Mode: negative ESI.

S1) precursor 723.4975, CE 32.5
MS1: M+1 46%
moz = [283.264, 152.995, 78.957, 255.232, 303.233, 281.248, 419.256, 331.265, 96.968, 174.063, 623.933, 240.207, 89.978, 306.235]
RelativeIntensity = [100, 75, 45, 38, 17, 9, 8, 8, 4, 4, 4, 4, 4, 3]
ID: Fragments are those of a phosphatidic acid. Mass fits PA 38:4, C41H73O8P, as [M-H]-. Retention time: 3.1 min.
Peak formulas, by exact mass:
  419.256: C21H40O6P-
  303.233: C20H31O2-
  283.264: C18H35O2-
  281.248: C18H33O2-
  255.232: C16H31O2-
  152.995: C3H6O5P-

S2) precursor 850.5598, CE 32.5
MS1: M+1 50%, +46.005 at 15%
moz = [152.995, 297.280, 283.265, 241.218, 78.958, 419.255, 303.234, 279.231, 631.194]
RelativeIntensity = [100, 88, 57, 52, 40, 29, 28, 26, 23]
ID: [M-H]- of PS 41:5, C47H82NO10P. Retention time: 3.1 min.
Peak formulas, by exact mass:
  297.280: C19H37O2-
  241.218: C15H29O2-
  152.995: C3H6O5P-

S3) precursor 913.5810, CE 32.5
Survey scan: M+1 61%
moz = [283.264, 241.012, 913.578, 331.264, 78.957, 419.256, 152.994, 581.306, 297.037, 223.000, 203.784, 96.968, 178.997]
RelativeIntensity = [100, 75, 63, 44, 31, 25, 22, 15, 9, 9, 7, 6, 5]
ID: [M-H]- of PI 18:0_22:4, C49H87O13P (rule-based lipid annotation). Retention time: 3.1 min.
Peak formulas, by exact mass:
  913.578: C49H86O13P- precursor
  419.256: C21H40O6P-
  331.264: C22H35O2-
  297.037: C9H14O9P-
  283.264: C18H35O2-
  241.012: C6H10O8P-
  223.000: C6H8O7P-

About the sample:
Organism or sample type: Homo sapiens
Mass spectrometer: Thermo Q Exactive Orbitrap
This injection: method: reversed-phase C18, negative mode; material: whole blood; clinical group: healthy control; extract: methanol; chromatography: Reversed phase; Phenomenex Kinetex C18 (30 x 2.1mm,1.7um); disease state: Healthy control
Project: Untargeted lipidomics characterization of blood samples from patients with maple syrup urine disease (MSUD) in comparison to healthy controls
